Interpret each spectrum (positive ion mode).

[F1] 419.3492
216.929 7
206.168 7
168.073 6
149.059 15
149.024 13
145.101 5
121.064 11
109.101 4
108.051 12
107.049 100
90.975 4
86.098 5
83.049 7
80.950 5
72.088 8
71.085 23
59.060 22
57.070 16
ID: Ion C27H47O3+, likely [M+H]+ of C27H46O3; structure open. Class: Fatty Acyls. Retention 26.9 min.
Peaks: m/z 57.070 C4H9+ | m/z 71.085 C5H11+ | m/z 83.049 C5H7O+ | m/z 107.049 C7H7O+ | m/z 109.101 C8H13+ | m/z 121.064 C8H9O+ | m/z 145.101 C11H13+ | m/z 149.059 C9H9O2+
Ranked candidates for C27H46O3 [M+H]+: octadecyl 3-(4-hydroxyphenyl)propanoate, CCCCCCCCCCCCCCCCCCOC(=O)CCc1ccc(O)cc1 0.24 | something else 0.76

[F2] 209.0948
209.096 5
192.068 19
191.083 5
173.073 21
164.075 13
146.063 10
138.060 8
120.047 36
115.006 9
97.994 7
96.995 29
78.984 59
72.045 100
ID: Ion C7H17N2O3S+, likely [M+H]+ of C7H16N2O3S; structure open. Retention 27.7 min.
Peaks: m/z 72.045 C3H6NO+ (loss of C4H11NO2S) | m/z 78.984 CH3O2S+ (loss of C6H14N2O) | m/z 96.995 CH5O3S+ (loss of C6H12N2) | m/z 120.047 C4H10NOS+ (loss of C3H7NO2) | m/z 146.063 C6H12NOS+ (loss of CH5NO2) | m/z 164.075 C6H14NO2S+ (loss of CH3NO) | m/z 173.073 C7H13N2OS+ (loss of 2 H2O) | m/z 192.068 C7H14NO3S+ (loss of NH3) | m/z 209.096 precursor

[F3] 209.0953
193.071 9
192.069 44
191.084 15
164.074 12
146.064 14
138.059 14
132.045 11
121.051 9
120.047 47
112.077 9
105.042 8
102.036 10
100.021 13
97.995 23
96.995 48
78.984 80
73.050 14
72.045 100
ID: Ion C7H17N2O3S+, likely [M+H]+ of C7H16N2O3S; structure open. Retention 28.0 min.
Peaks: m/z 72.045 C3H6NO+ (loss of C4H11NO2S) | m/z 78.984 CH3O2S+ (loss of C6H14N2O) | m/z 96.995 CH5O3S+ (loss of C6H12N2) | m/z 100.021 C4H6NS+ (loss of C3H11NO3) | m/z 120.047 C4H10NOS+ (loss of C3H7NO2) | m/z 138.059 C4H12NO2S+ (loss of C3H5NO) | m/z 146.064 C6H12NOS+ (loss of CH5NO2) | m/z 164.074 C6H14NO2S+ (loss of CH3NO) | m/z 191.084 C7H15N2O2S+ (loss of H2O) | m/z 192.069 C7H14NO3S+ (loss of NH3)

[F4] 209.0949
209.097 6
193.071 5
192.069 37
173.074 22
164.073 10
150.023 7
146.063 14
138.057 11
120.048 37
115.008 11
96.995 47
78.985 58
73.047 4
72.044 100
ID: Ion C7H17N2O3S+, likely [M+H]+ of C7H16N2O3S; structure open. Retention 27.8 min.
Peaks: m/z 72.044 C3H6NO+ (loss of C4H11NO2S) | m/z 78.985 CH3O2S+ (loss of C6H14N2O) | m/z 96.995 CH5O3S+ (loss of C6H12N2) | m/z 120.048 C4H10NOS+ (loss of C3H7NO2) | m/z 146.063 C6H12NOS+ (loss of CH5NO2) | m/z 150.023 C4H8NO3S+ (loss of C3H9N) | m/z 164.073 C6H14NO2S+ (loss of CH3NO) | m/z 173.074 C7H13N2OS+ (loss of 2 H2O) | m/z 192.069 C7H14NO3S+ (loss of NH3) | m/z 209.097 precursor

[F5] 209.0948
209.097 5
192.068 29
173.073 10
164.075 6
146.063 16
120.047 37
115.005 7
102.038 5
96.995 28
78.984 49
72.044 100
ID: Ion C7H17N2O3S+, likely [M+H]+ of C7H16N2O3S; structure open. Retention 27.7 min.
Peaks: m/z 72.044 C3H6NO+ (loss of C4H11NO2S) | m/z 78.984 CH3O2S+ (loss of C6H14N2O) | m/z 96.995 CH5O3S+ (loss of C6H12N2) | m/z 102.038 C4H8NS+ (loss of C3H9NO3) | m/z 120.047 C4H10NOS+ (loss of C3H7NO2) | m/z 146.063 C6H12NOS+ (loss of CH5NO2) | m/z 173.073 C7H13N2OS+ (loss of 2 H2O) | m/z 192.068 C7H14NO3S+ (loss of NH3) | m/z 209.097 precursor

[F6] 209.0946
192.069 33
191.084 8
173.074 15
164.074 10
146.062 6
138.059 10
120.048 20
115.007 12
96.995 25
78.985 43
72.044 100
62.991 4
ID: Ion C7H17N2O3S+, likely [M+H]+ of C7H16N2O3S; structure open. Retention 27.8 min.
Peaks: m/z 62.991 CH3OS+ (loss of C6H14N2O2) | m/z 72.044 C3H6NO+ (loss of C4H11NO2S) | m/z 78.985 CH3O2S+ (loss of C6H14N2O) | m/z 96.995 CH5O3S+ (loss of C6H12N2) | m/z 120.048 C4H10NOS+ (loss of C3H7NO2) | m/z 138.059 C4H12NO2S+ (loss of C3H5NO) | m/z 146.062 C6H12NOS+ (loss of CH5NO2) | m/z 164.074 C6H14NO2S+ (loss of CH3NO) | m/z 173.074 C7H13N2OS+ (loss of 2 H2O) | m/z 191.084 C7H15N2O2S+ (loss of H2O) | m/z 192.069 C7H14NO3S+ (loss of NH3)

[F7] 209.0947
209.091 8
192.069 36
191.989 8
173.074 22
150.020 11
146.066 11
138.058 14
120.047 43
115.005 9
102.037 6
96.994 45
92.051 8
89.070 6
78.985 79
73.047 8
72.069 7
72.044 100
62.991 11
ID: Ion C7H17N2O3S+, likely [M+H]+ of C7H16N2O3S; structure open. Retention 27.7 min.
Peaks: m/z 62.991 CH3OS+ (loss of C6H14N2O2) | m/z 72.044 C3H6NO+ (loss of C4H11NO2S) | m/z 78.985 CH3O2S+ (loss of C6H14N2O) | m/z 89.070 C3H9N2O+ (loss of C4H8O2S) | m/z 102.037 C4H8NS+ (loss of C3H9NO3) | m/z 120.047 C4H10NOS+ (loss of C3H7NO2) | m/z 138.058 C4H12NO2S+ (loss of C3H5NO) | m/z 173.074 C7H13N2OS+ (loss of 2 H2O) | m/z 192.069 C7H14NO3S+ (loss of NH3)

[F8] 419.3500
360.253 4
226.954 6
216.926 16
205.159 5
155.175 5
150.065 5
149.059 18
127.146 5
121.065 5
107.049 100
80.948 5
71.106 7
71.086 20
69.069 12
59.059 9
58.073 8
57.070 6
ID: Ion C27H47O3+, likely [M+H]+ of C27H46O3; structure open. Retention 25.9 min.
Peaks: m/z 57.070 C4H9+ | m/z 69.069 C5H9+ | m/z 71.086 C5H11+ | m/z 107.049 C7H7O+ | m/z 121.065 C8H9O+ | m/z 149.059 C9H9O2+ | m/z 205.159 C14H21O+
Ranked candidates for C27H46O3 [M+H]+: octadecyl 3-(4-hydroxyphenyl)propanoate, CCCCCCCCCCCCCCCCCCOC(=O)CCc1ccc(O)cc1 0.20 | octadecyl 3-(2-hydroxyphenyl)propanoate, CCCCCCCCCCCCCCCCCCOC(=O)CCc1ccccc1O 0.12 | decyl 3-(3,5-ditert-butyl-4-hydroxyphenyl)propanoate, CCCCCCCCCCOC(=O)CCc1cc(C(C)(C)C)c(O)c(C(C)(C)C)c1 0.04 | 3-(4-octadecoxyphenyl)propanoic acid, CCCCCCCCCCCCCCCCCCOc1ccc(CCC(=O)O)cc1 0.03 | something else 0.61

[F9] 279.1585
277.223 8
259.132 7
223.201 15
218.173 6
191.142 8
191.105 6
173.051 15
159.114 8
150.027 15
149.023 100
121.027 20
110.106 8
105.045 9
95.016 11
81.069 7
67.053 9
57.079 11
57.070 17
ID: Ion C16H23O4+, likely [M+H]+ of C16H22O4; structure open. Class: Benzene and substituted derivatives. Retention 24.9 min.
Peaks: m/z 57.070 C4H9+ | m/z 67.053 C5H7+ | m/z 149.023 C8H5O3+ (loss of C8H18O) | m/z 191.142 C13H19O+ (loss of C3H4O3)
Ranked candidates for C16H22O4 [M+H]+: Dibutyl phthalate, CCCCOC(=O)c1ccccc1C(=O)OCCCC 0.29 | Diisobutyl phthalate, CC(C)COC(=O)c1ccccc1C(=O)OCC(C)C 0.15 | Butyl isobutyl phthalate, CCCCOC(=O)c1ccccc1C(=O)OCC(C)C 0.04 | Octyl hydrogen phthalate, CCCCCCCCOC(=O)c1ccccc1C(=O)O 0.04 | something else 0.48

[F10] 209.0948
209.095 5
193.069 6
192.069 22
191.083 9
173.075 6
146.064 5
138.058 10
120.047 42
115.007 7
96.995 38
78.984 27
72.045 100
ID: Ion C7H17N2O3S+, likely [M+H]+ of C7H16N2O3S; structure open. Retention 27.7 min.
Peaks: m/z 72.045 C3H6NO+ (loss of C4H11NO2S) | m/z 78.984 CH3O2S+ (loss of C6H14N2O) | m/z 96.995 CH5O3S+ (loss of C6H12N2) | m/z 120.047 C4H10NOS+ (loss of C3H7NO2) | m/z 138.058 C4H12NO2S+ (loss of C3H5NO) | m/z 146.064 C6H12NOS+ (loss of CH5NO2) | m/z 173.075 C7H13N2OS+ (loss of 2 H2O) | m/z 192.069 C7H14NO3S+ (loss of NH3) | m/z 209.095 precursor

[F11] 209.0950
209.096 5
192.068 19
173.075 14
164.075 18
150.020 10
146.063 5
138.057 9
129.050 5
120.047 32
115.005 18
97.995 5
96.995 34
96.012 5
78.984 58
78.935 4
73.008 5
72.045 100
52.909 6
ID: Ion C7H17N2O3S+, likely [M+H]+ of C7H16N2O3S; structure open. Retention 28.0 min.
Peaks: m/z 72.045 C3H6NO+ (loss of C4H11NO2S) | m/z 78.984 CH3O2S+ (loss of C6H14N2O) | m/z 96.012 CH6NO2S+ (loss of C6H11NO) | m/z 96.995 CH5O3S+ (loss of C6H12N2) | m/z 120.047 C4H10NOS+ (loss of C3H7NO2) | m/z 146.063 C6H12NOS+ (loss of CH5NO2) | m/z 192.068 C7H14NO3S+ (loss of NH3) | m/z 209.096 precursor

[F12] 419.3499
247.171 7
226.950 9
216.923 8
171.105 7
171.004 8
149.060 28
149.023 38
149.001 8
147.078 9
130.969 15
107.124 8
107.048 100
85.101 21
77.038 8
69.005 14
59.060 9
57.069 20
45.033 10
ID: Ion C27H47O3+, likely [M+H]+ of C27H46O3; structure open. Retention 27.1 min.
Peaks: m/z 45.033 C2H5O+ | m/z 57.069 C4H9+ | m/z 77.038 C6H5+ | m/z 85.101 C6H13+ | m/z 107.048 C7H7O+ | m/z 149.060 C9H9O2+
Ranked candidates for C27H46O3 [M+H]+: octadecyl 3-(4-hydroxyphenyl)propanoate, CCCCCCCCCCCCCCCCCCOC(=O)CCc1ccc(O)cc1 0.34 | 3-(4-octadecoxyphenyl)propanoic acid, CCCCCCCCCCCCCCCCCCOc1ccc(CCC(=O)O)cc1 0.04 | something else 0.62

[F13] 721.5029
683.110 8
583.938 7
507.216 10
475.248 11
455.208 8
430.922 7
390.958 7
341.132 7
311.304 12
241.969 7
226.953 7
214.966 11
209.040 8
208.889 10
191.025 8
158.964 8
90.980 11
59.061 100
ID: Unassigned. Retention 27.2 min.

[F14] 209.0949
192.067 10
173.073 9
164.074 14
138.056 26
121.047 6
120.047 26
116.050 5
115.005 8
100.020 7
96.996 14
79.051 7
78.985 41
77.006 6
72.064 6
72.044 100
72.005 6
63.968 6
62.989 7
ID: Ion C7H17N2O3S+, likely [M+H]+ of C7H16N2O3S; structure open. Retention 27.6 min.
Peaks: m/z 62.989 CH3OS+ (loss of C6H14N2O2) | m/z 72.044 C3H6NO+ (loss of C4H11NO2S) | m/z 77.006 C2H5OS+ (loss of C5H12N2O2) | m/z 78.985 CH3O2S+ (loss of C6H14N2O) | m/z 96.996 CH5O3S+ (loss of C6H12N2) | m/z 100.020 C4H6NS+ (loss of C3H11NO3) | m/z 120.047 C4H10NOS+ (loss of C3H7NO2) | m/z 164.074 C6H14NO2S+ (loss of CH3NO) | m/z 173.073 C7H13N2OS+ (loss of 2 H2O)

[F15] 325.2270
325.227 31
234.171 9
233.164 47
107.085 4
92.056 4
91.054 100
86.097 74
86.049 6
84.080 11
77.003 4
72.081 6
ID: Putatively Denatonium (C21H29N2O, [M]+): CC[N+](CC)(CC(=O)Nc1c(C)cccc1C)Cc1ccccc1. Compound class: Carboxylic acids and derivatives. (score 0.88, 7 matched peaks). Retention 27.6 min.
Peaks: m/z 84.080 C5H10N+ | m/z 86.097 C5H12N+ | m/z 91.054 C7H7+ benzyl/tropylium | m/z 233.164 C14H21N2O+ (loss of C7H8) | m/z 325.227 precursor

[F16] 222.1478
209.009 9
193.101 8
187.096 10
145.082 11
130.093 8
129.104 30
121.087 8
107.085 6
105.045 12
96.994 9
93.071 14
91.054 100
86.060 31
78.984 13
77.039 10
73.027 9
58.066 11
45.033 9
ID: The ion is C13H20NO2+. Retention 27.7 min.
Peaks: m/z 45.033 C2H5O+ (loss of C11H15NO) | m/z 73.027 C3H5O2+ (loss of C10H15N) | m/z 77.039 C6H5+ (loss of C7H15NO2) | m/z 86.060 C4H8NO+ (loss of C9H12O) | m/z 91.054 C7H7+ (loss of C6H13NO2) | m/z 107.085 C8H11+ (loss of C5H9NO2)

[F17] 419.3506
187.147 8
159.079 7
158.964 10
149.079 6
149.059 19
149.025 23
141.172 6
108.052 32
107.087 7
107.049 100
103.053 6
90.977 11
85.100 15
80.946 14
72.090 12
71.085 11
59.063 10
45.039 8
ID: Ion C27H47O3+, likely [M+H]+ of C27H46O3; structure open. Retention 26.1 min.
Peaks: m/z 71.085 C5H11+ | m/z 85.100 C6H13+ | m/z 107.049 C7H7O+ | m/z 149.059 C9H9O2+
Ranked candidates for C27H46O3 [M+H]+: octadecyl 3-(4-hydroxyphenyl)propanoate, CCCCCCCCCCCCCCCCCCOC(=O)CCc1ccc(O)cc1 0.18 | decyl 3-(3,5-ditert-butyl-4-hydroxyphenyl)propanoate, CCCCCCCCCCOC(=O)CCc1cc(C(C)(C)C)c(O)c(C(C)(C)C)c1 0.03 | something else 0.79

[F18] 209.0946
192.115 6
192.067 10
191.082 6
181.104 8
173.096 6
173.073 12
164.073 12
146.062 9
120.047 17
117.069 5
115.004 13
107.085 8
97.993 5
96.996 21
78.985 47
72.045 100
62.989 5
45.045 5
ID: Ion C7H17N2O3S+, likely [M+H]+ of C7H16N2O3S; structure open. Retention 28.0 min.
Peaks: m/z 62.989 CH3OS+ (loss of C6H14N2O2) | m/z 72.045 C3H6NO+ (loss of C4H11NO2S) | m/z 78.985 CH3O2S+ (loss of C6H14N2O) | m/z 96.996 CH5O3S+ (loss of C6H12N2) | m/z 120.047 C4H10NOS+ (loss of C3H7NO2) | m/z 146.062 C6H12NOS+ (loss of CH5NO2) | m/z 164.073 C6H14NO2S+ (loss of CH3NO)

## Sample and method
Source: Nepenthes x ventrata
Mass spectrometer: Bruker Daltonics maXis series
Extract: non-polar (MTBE)
Treatment: fed Drosophila melanogaster
Method: diluted 1:10 injection, positive mode
Time: 72 h
Material: leaf blade
Data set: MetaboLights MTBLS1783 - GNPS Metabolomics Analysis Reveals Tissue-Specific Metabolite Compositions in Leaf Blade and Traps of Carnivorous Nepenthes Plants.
